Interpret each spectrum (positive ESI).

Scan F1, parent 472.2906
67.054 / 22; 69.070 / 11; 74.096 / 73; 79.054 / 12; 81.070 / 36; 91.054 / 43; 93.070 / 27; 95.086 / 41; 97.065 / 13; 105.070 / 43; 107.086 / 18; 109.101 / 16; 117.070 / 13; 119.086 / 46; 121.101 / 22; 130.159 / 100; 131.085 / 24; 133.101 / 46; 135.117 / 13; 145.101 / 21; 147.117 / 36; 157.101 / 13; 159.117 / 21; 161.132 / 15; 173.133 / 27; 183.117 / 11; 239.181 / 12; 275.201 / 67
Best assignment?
Tentative composition C24H42NO8+. It comes off at 5.6 min.
Peak formulas, by exact mass: 67.054: C5H7+ | 69.070: C5H9+ | 79.054: C6H7+ | 81.070: C6H9+ | 91.054: C7H7+ | 93.070: C7H9+ | 95.086: C7H11+ | 97.065: C6H9O+ | 105.070: C8H9+ | 107.086: C8H11+ | 109.101: C8H13+ | 117.070: C9H9+ | 119.086: C9H11+ | 121.101: C9H13+ | 131.085: C10H11+ | 133.101: C10H13+ | 135.117: C10H15+ | 145.101: C11H13+ | 147.117: C11H15+ | 157.101: C12H13+ | 159.117: C12H15+ | 161.132: C12H17+ | 173.133: C13H17+ | 183.117: C14H15+ | 239.181: C18H23+ | 275.201: C18H27O2+

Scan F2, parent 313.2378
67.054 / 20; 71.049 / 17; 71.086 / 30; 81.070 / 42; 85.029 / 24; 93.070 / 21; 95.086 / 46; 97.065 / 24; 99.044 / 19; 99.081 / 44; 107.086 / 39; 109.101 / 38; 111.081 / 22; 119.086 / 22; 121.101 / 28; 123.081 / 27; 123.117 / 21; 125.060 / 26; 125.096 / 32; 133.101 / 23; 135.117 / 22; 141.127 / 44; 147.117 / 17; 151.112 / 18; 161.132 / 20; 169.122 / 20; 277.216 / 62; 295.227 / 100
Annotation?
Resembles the [M+H-H2O]+ spectrum of 8-hydroxy-8-(3-octyloxiran-2-yl)octanoic acid (CCCCCCCCC1OC1C(O)CCCCCCC(=O)O, m/z 297.2424); the precursor differs by +O. Ion formula C18H33O4+. The link is tentative. It comes off at 5.9 min.
Peak formulas, by exact mass: 67.054: C5H7+ | 71.049: C4H7O+ | 71.086: C5H11+ | 81.070: C6H9+ | 93.070: C7H9+ | 95.086: C7H11+ | 97.065: C6H9O+ | 99.081: C6H11O+ | 107.086: C8H11+ | 109.101: C8H13+ | 111.081: C7H11O+ | 119.086: C9H11+ | 121.101: C9H13+ | 123.081: C8H11O+ | 123.117: C9H15+ | 125.060: C7H9O2+ | 125.096: C8H13O+ | 135.117: C10H15+ | 141.127: C9H17O+ | 147.117: C11H15+ | 151.112: C10H15O+ | 161.132: C12H17+ | 277.216: C18H29O2+ loss of 2 H2O | 295.227: C18H31O3+ loss of H2O

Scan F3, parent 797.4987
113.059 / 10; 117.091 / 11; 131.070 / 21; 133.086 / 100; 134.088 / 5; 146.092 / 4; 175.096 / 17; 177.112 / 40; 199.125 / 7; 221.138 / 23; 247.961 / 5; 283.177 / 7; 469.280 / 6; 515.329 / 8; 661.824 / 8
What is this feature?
Unassigned. It comes off at 4.5 min.

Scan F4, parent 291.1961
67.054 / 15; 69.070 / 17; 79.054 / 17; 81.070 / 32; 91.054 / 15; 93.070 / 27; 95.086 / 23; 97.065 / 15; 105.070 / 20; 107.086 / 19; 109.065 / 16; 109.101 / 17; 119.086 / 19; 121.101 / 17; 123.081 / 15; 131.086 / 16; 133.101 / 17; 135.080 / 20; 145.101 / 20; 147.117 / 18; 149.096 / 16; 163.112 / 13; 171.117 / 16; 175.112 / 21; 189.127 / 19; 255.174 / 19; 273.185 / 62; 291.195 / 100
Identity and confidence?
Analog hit: FA 18:4;O | [M+H-H2O]+ | delta +15.9949 | +O. That gives C18H27O3+. Reads as an extra oxygen (hydroxylated or oxidized form). Treat the relationship as a lead only. It comes off at 4.9 min.
Peak formulas, by exact mass: 67.054: C5H7+ | 69.070: C5H9+ | 79.054: C6H7+ | 81.070: C6H9+ | 91.054: C7H7+ | 93.070: C7H9+ | 95.086: C7H11+ | 97.065: C6H9O+ | 105.070: C8H9+ | 107.086: C8H11+ | 109.065: C7H9O+ | 109.101: C8H13+ | 119.086: C9H11+ | 121.101: C9H13+ | 123.081: C8H11O+ | 131.086: C10H11+ | 133.101: C10H13+ | 135.080: C9H11O+ | 145.101: C11H13+ | 147.117: C11H15+ | 149.096: C10H13O+ | 163.112: C11H15O+ | 171.117: C13H15+ | 175.112: C12H15O+ | 189.127: C13H17O+ | 273.185: C18H25O2+ loss of H2O | 291.195: C18H27O3+ (precursor)

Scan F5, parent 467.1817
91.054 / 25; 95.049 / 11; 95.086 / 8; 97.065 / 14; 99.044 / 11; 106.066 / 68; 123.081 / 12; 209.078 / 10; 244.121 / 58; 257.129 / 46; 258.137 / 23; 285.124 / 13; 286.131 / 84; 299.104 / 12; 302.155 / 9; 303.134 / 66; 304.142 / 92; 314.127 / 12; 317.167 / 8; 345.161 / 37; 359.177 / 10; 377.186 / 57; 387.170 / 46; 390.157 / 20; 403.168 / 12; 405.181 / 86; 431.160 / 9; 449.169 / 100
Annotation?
C25H27N2O7+; most likely C25H26N2O7 as [M+H]+. No structure assigned. It comes off at 4.7 min.
Peak formulas, by exact mass: 91.054: C7H7+ | 95.049: C6H7O+ | 95.086: C7H11+ | 97.065: C6H9O+ | 99.044: C5H7O2+ | 106.066: C7H8N+ | 123.081: C8H11O+ | 244.121: C14H16N2O2+• | 257.129: C15H17N2O2+ | 258.137: C15H18N2O2+• | 285.124: C16H17N2O3+ | 286.131: C16H18N2O3+• | 299.104: C16H15N2O4+ | 302.155: C21H20NO+ | 303.134: C16H19N2O4+ | 304.142: C16H20N2O4+• | 314.127: C17H18N2O4+• | 345.161: C22H21N2O2+ | 359.177: C23H23N2O2+ | 377.186: C23H25N2O3+ loss of C2H2O4 | 387.170: C24H23N2O3+ loss of CH4O4 | 390.157: C20H24NO7+ loss of C5H3N | 405.181: C24H25N2O4+ loss of CH2O3 | 431.160: C25H23N2O5+ loss of 2 H2O | 449.169: C25H25N2O6+ loss of H2O

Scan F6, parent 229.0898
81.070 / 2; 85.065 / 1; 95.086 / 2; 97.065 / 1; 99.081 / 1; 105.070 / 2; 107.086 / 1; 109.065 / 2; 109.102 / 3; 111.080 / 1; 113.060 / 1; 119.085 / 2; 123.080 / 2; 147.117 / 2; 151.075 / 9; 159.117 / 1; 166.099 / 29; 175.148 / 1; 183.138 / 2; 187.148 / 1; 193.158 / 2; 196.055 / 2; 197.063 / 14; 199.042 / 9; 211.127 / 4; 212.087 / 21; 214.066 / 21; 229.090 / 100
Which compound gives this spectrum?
Level 3: related to the [M+H]+ ion of Tolmesoxide, COc1cc(C)c([S+](C)[O-])cc1OC, with +CH2 (+14.0157 Da). Formula C11H16O3S, [M+H]+. The formula is firmer than the structure. It comes off at 5.4 min.
Peak formulas, by exact mass: 81.070: C6H9+ | 95.086: C7H11+ | 105.070: C8H9+ | 109.065: C7H9O+ | 123.080: C8H11O+ | 151.075: C9H11O2+ loss of C2H6OS | 166.099: C10H14O2+• | 197.063: C10H13O2S+ loss of CH4O | 199.042: C9H11O3S+ loss of C2H6 | 212.087: C11H16O2S+• | 214.066: C10H14O3S+• | 229.090: C11H17O3S+ (precursor)

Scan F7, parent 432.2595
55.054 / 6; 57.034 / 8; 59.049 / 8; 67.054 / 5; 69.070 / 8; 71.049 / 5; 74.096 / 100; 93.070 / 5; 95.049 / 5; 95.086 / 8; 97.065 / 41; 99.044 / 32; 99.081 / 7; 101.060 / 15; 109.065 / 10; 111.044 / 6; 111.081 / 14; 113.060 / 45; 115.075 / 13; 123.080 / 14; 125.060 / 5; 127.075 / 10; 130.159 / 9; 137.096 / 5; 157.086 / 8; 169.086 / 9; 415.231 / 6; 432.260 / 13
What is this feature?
Tentative composition C21H38NO8+. It comes off at 5.9 min.
Peak formulas, by exact mass: 55.054: C4H7+ | 57.034: C3H5O+ | 59.049: C3H7O+ | 67.054: C5H7+ | 69.070: C5H9+ | 71.049: C4H7O+ | 93.070: C7H9+ | 95.049: C6H7O+ | 95.086: C7H11+ | 97.065: C6H9O+ | 99.044: C5H7O2+ | 99.081: C6H11O+ | 101.060: C5H9O2+ | 109.065: C7H9O+ | 111.044: C6H7O2+ | 111.081: C7H11O+ | 113.060: C6H9O2+ | 115.075: C6H11O2+ | 123.080: C8H11O+ | 125.060: C7H9O2+ | 127.075: C7H11O2+ | 137.096: C9H13O+ | 157.086: C8H13O3+ | 169.086: C9H13O3+ | 415.231: C21H35O8+ loss of NH3 | 432.260: C21H38NO8+ (precursor)

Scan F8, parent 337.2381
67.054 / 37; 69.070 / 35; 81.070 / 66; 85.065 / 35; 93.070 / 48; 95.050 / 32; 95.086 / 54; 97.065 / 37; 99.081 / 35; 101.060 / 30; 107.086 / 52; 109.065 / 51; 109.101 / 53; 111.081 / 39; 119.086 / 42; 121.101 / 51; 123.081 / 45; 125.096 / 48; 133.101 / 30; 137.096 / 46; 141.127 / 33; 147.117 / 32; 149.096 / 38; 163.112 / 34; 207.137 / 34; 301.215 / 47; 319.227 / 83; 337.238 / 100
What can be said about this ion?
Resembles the [M+H-H2O]+ spectrum of FA 18:3;O2 (m/z 293.2111); the precursor differs by +C2H4O. Ion formula C20H33O4+. The scaffold is a hypothesis. It comes off at 4.9 min.
Peak formulas, by exact mass: 67.054: C5H7+ | 69.070: C5H9+ | 81.070: C6H9+ | 85.065: C5H9O+ | 93.070: C7H9+ | 95.050: C6H7O+ | 95.086: C7H11+ | 97.065: C6H9O+ | 99.081: C6H11O+ | 101.060: C5H9O2+ | 107.086: C8H11+ | 109.065: C7H9O+ | 109.101: C8H13+ | 111.081: C7H11O+ | 119.086: C9H11+ | 121.101: C9H13+ | 123.081: C8H11O+ | 125.096: C8H13O+ | 133.101: C10H13+ | 137.096: C9H13O+ | 141.127: C9H17O+ | 147.117: C11H15+ | 149.096: C10H13O+ | 163.112: C11H15O+ | 207.137: C13H19O2+ | 319.227: C20H31O3+ loss of H2O | 337.238: C20H33O4+ (precursor)

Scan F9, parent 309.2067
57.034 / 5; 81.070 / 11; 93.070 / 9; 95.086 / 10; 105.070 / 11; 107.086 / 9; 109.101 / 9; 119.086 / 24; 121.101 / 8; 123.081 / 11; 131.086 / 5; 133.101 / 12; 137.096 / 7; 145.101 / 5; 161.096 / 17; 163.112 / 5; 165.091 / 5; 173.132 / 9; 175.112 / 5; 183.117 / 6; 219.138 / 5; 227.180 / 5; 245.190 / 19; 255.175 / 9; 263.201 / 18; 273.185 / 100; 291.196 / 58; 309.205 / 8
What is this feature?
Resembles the [M+H-H2O]+ spectrum of FA 18:2;O3 (m/z 311.2217); the precursor differs by -H2. That gives C18H29O4+. The formula is firmer than the structure. It comes off at 5.4 min.
Peak formulas, by exact mass: 81.070: C6H9+ | 93.070: C7H9+ | 95.086: C7H11+ | 105.070: C8H9+ | 107.086: C8H11+ | 109.101: C8H13+ | 119.086: C9H11+ | 121.101: C9H13+ | 123.081: C8H11O+ | 131.086: C10H11+ | 133.101: C10H13+ | 137.096: C9H13O+ | 145.101: C11H13+ | 161.096: C11H13O+ | 163.112: C11H15O+ | 173.132: C13H17+ | 175.112: C12H15O+ | 227.180: C17H23+ loss of CH6O4 | 255.175: C18H23O+ loss of 3 H2O | 273.185: C18H25O2+ loss of 2 H2O | 291.196: C18H27O3+ loss of H2O | 309.205: C18H29O4+ (precursor)

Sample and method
Organism listed for the study: Cyanobacteria
MS platform: Q Exactive
Study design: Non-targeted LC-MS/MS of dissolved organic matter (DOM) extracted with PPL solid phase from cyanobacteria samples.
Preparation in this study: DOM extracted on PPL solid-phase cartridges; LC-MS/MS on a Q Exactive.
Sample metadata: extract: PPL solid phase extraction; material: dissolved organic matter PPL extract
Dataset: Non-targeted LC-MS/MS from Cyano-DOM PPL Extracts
